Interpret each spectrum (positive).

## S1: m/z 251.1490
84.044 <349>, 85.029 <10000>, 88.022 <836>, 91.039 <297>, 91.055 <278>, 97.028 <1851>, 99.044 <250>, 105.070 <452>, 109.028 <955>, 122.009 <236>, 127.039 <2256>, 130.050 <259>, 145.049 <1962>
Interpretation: C11H23O6+; most likely C11H22O6 as [M+H]+. No structure assigned. RT 2.0 min.

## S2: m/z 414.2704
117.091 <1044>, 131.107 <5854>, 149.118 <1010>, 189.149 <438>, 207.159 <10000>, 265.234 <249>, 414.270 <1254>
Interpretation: Tentative composition C18H40NO9+. RT 2.1 min.

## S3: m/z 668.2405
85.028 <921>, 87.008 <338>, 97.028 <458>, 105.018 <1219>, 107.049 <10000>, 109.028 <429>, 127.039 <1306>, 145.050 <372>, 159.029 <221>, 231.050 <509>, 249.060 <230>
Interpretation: C27H42NO18+; most likely C27H38O18 as [M+NH4]+. No structure assigned. RT 2.1 min.

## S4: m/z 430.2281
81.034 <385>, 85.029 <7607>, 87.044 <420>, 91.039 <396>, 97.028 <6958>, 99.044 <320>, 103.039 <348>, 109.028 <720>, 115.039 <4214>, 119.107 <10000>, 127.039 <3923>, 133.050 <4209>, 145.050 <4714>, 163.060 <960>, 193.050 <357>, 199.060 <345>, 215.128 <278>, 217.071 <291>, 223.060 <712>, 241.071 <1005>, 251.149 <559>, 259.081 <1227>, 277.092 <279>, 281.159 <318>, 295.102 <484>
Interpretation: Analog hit: 3-Hexenylvicianoside | CCC=CCCOC1OC(COC2OCC(O)C(O)C2O)C(O)C(O)C1O | [M+NH4]+ | delta +18.0106 | +H2O. (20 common, 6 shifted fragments) That gives C17H36NO11+. The link is tentative. RT 2.0 min.

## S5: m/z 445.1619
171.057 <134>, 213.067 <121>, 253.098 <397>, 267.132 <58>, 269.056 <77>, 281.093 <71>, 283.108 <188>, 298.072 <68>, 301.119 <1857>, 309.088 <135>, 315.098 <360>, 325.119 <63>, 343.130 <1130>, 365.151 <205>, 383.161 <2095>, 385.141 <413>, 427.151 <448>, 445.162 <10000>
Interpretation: C17H30N2NaO8S+; most likely C17H30N2O8S as [M+Na]+. No structure assigned. This ion alone may not settle the call. RT 2.0 min.

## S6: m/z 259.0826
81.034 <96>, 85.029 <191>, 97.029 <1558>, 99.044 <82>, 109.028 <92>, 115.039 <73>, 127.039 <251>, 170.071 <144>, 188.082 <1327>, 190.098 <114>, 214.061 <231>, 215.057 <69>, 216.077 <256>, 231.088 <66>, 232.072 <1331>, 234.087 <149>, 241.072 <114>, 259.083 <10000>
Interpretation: C12H11N4O3+; most likely C12H10N4O3 as [M+H]+. No structure assigned. Likely class: Pteridines and derivatives. RT 2.0 min.
Possible structures for C12H10N4O3 [M+H]+ (probability): 11-hydroxylumichrome, Cc1cc2nc3[nH]c(=O)[nH]c(=O)c3nc2cc1CO, p=0.15; 10-(2-hydroxyethyl)benzo[g]pteridine-2,4-dione, O=c1nc2n(CCO)c3ccccc3nc-2c(=O)[nH]1, p=0.11; 8-methoxy-7-methyl-1H-benzo[g]pteridine-2,4-dione, COc1cc2nc3[nH]c(=O)[nH]c(=O)c3nc2cc1C, p=0.05; 10-hydroxy-7,8-dimethylbenzo[g]pteridine-2,4-dione, Cc1cc2nc3c(=O)[nH]c(=O)nc-3n(O)c2cc1C, p=0.03; other, p=0.66

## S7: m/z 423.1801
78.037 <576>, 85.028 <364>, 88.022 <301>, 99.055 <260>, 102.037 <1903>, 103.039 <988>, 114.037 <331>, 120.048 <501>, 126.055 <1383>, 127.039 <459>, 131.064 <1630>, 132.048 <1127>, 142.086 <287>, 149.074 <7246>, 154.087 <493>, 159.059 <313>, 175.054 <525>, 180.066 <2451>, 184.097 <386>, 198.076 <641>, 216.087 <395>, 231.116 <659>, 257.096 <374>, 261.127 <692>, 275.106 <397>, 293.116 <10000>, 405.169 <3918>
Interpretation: C17H31N2O8S+; most likely C17H30N2O8S as [M+H]+. No structure assigned. RT 2.0 min.
Possible structures for C17H30N2O8S [M+H]+ (probability): CC(C)(CO)C(O)C(=O)NCCC(=O)NCCSC(=O)CC(O)CCC(=O)O, p=0.11; CC(O)(CC(=O)O)CC(=O)SCCNC(=O)CCNC(=O)C(O)C(C)(C)CO (in silico), p=0.05; other, p=0.84

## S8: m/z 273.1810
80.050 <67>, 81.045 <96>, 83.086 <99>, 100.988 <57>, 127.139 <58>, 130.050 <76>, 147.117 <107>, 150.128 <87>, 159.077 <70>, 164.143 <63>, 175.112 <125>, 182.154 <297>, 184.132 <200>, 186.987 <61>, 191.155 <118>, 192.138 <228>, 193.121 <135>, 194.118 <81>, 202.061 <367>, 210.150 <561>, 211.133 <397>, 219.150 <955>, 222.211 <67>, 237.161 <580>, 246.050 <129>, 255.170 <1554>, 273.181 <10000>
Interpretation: C13H25N2O4+; most likely C13H24N2O4 as [M+H]+. No structure assigned. RT 2.0 min.

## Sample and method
Organism: Cucumis melo
MS platform: Q Exactive
Preparation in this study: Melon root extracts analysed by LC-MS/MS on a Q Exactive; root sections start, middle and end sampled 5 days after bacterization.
Sample: time: 5 days; treatment: Bacillus velezensis FZB42; material: root, start section
Title: bacterized roots
Keywords: Bacterized melon roots
